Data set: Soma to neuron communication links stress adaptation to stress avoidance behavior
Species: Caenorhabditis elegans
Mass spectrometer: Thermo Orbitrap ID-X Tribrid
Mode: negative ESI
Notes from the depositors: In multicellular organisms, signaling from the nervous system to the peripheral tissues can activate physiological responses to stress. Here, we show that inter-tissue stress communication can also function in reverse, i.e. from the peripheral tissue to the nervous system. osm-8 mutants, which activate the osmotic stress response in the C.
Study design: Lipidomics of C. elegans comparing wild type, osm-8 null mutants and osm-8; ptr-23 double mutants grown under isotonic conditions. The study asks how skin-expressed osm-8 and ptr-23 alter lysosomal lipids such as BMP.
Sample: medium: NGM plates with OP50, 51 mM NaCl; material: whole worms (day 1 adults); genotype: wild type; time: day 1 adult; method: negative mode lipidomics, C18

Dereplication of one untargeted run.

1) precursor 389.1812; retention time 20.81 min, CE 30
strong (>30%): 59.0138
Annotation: Composition C18H29O9-; not identified further. Estimated probability 0.90.
Assigned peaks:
- 59.0138 C2H3O2-

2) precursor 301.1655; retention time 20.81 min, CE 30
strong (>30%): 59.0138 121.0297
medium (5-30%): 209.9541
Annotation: Composition C15H25O6-; not identified further. Estimated probability 0.90.
Assigned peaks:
- 121.0297 C7H5O2-
- 59.0138 C2H3O2-

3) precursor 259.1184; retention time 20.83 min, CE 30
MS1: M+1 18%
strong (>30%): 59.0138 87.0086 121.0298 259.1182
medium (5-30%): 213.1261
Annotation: Composition C12H19O6-; not identified further. Estimated probability 0.94.
Assigned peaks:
- 259.1182 precursor
- 121.0298 C7H5O2-
- 87.0086 C3H3O3-
- 59.0138 C2H3O2-

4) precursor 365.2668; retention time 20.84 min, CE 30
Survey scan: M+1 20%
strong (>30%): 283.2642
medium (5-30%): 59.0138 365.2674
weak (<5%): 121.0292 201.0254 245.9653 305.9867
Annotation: Composition C20H38NaO4-; not identified further. This ion alone may not settle the call. Estimated probability 0.93.
Assigned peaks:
- 365.2674 precursor
- 283.2642 C18H35O2-
- 59.0138 C2H3O2-

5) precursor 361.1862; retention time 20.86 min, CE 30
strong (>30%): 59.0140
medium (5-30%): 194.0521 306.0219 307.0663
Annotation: Composition C17H29O8-; not identified further. Estimated probability 0.95.
Assigned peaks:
- 59.0140 C2H3O2-

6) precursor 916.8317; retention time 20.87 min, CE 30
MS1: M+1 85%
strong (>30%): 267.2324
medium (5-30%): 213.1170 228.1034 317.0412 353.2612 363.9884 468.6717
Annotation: Unassigned.

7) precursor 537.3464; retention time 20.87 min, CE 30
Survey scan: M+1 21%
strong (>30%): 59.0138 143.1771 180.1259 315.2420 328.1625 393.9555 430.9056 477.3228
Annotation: Not annotated.

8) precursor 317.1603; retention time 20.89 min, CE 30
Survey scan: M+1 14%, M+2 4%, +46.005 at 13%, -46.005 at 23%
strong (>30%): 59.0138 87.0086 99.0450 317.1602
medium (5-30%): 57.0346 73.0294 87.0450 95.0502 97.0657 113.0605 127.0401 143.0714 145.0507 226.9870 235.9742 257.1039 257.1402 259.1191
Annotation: Composition C15H25O7-; not identified further. Estimated probability 0.97.
Assigned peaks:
- 317.1602 precursor
- 259.1191 C12H19O6-
- 257.1402 C13H21O5-
- 257.1039 C12H17O6-
- 145.0507 C6H9O4-
- 143.0714 C7H11O3-
- 127.0401 C6H7O3-
- 113.0605 C6H9O2-
- 99.0450 C5H7O2-
- 97.0657 C6H9O-
- 95.0502 C6H7O-
- 87.0450 C4H7O2-
- 87.0086 C3H3O3-
- 73.0294 C3H5O2-
- 59.0138 C2H3O2-
- 57.0346 C3H5O-

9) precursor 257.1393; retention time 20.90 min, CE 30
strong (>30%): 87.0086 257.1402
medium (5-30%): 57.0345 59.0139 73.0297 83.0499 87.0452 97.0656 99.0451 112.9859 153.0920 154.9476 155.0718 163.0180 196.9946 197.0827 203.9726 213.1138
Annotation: Composition C13H21O5-; not identified further. Estimated probability 0.93.
Assigned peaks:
- 257.1402 precursor
- 213.1138 C11H17O4-
- 197.0827 C10H13O4-
- 155.0718 C8H11O3-
- 153.0920 C9H13O2-
- 99.0451 C5H7O2-
- 97.0656 C6H9O-
- 87.0452 C4H7O2-
- 87.0086 C3H3O3-
- 83.0499 C5H7O-
- 73.0297 C3H5O2-
- 59.0139 C2H3O2-
- 57.0345 C3H5O-

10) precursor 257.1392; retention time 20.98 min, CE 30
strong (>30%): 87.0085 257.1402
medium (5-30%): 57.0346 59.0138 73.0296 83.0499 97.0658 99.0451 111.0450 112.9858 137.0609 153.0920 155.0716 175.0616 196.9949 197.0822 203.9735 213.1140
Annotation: Composition C13H21O5-; not identified further. Estimated probability 0.97.
Assigned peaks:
- 257.1402 precursor
- 213.1140 C11H17O4-
- 197.0822 C10H13O4-
- 175.0616 C7H11O5-
- 155.0716 C8H11O3-
- 153.0920 C9H13O2-
- 137.0609 C8H9O2-
- 111.0450 C6H7O2-
- 99.0451 C5H7O2-
- 97.0658 C6H9O-
- 87.0085 C3H3O3-
- 83.0499 C5H7O-
- 73.0296 C3H5O2-
- 59.0138 C2H3O2-
- 57.0346 C3H5O-

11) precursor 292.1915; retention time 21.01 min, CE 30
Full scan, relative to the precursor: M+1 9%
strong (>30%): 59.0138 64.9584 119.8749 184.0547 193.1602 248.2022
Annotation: Composition C17H26NO3-; not identified further. Estimated probability 0.96.
Assigned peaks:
- 248.2022 C16H26NO-
- 193.1602 C13H21O-
- 59.0138 C2H3O2-

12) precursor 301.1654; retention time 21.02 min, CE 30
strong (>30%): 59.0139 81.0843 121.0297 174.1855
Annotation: Composition C15H25O6-; not identified further. Estimated probability 0.98.
Assigned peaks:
- 121.0297 C7H5O2-
- 59.0139 C2H3O2-

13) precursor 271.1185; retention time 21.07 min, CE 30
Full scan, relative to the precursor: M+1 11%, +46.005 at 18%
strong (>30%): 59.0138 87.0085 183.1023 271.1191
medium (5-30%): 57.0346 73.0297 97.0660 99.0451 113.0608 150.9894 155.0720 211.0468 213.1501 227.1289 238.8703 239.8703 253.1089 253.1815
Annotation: Composition C13H19O6-; not identified further. Estimated probability 0.91.
Assigned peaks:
- 271.1191 precursor
- 253.1089 C13H17O5-
- 227.1289 C12H19O4-
- 183.1023 C10H15O3-
- 155.0720 C8H11O3-
- 113.0608 C6H9O2-
- 99.0451 C5H7O2-
- 97.0660 C6H9O-
- 87.0085 C3H3O3-
- 73.0297 C3H5O2-
- 59.0138 C2H3O2-
- 57.0346 C3H5O-

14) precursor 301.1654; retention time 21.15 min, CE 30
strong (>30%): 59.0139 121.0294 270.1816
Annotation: Composition C15H25O6-; not identified further. Estimated probability 0.92.
Assigned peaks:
- 121.0294 C7H5O2-
- 59.0139 C2H3O2-

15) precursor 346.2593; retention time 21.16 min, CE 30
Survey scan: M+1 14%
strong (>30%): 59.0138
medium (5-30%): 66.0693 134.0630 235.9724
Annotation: Composition C18H36NO5-; not identified further. Estimated probability 0.96.
Assigned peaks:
- 59.0138 C2H3O2-

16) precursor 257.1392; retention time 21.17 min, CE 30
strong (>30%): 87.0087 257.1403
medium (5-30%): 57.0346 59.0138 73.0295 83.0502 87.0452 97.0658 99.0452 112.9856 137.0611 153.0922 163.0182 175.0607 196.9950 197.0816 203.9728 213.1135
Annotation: Composition C13H21O5-; not identified further. Estimated probability 0.97.
Assigned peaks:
- 257.1403 precursor
- 213.1135 C11H17O4-
- 197.0816 C10H13O4-
- 175.0607 C7H11O5-
- 153.0922 C9H13O2-
- 137.0611 C8H9O2-
- 99.0452 C5H7O2-
- 97.0658 C6H9O-
- 87.0452 C4H7O2-
- 87.0087 C3H3O3-
- 83.0502 C5H7O-
- 73.0295 C3H5O2-
- 59.0138 C2H3O2-
- 57.0346 C3H5O-

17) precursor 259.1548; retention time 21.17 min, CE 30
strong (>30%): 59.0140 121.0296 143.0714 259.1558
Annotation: Composition C13H23O5-; not identified further. Estimated probability 0.99.
Assigned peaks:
- 259.1558 precursor
- 143.0714 C7H11O3-
- 121.0296 C7H5O2-
- 59.0140 C2H3O2-

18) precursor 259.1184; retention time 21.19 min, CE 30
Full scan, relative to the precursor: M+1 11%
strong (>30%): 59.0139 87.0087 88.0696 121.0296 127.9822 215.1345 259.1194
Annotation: Composition C12H19O6-; not identified further. Estimated probability 0.94.
Assigned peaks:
- 259.1194 precursor
- 121.0296 C7H5O2-
- 87.0087 C3H3O3-
- 59.0139 C2H3O2-

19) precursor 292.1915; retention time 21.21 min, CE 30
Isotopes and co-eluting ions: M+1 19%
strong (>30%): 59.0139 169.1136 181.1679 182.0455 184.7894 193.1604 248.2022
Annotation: Composition C17H26NO3-; not identified further. Estimated probability 0.96.
Assigned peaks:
- 248.2022 C16H26NO-
- 193.1604 C13H21O-
- 59.0139 C2H3O2-

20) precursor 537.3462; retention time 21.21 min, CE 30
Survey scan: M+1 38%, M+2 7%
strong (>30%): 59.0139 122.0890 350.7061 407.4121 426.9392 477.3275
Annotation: No annotation.
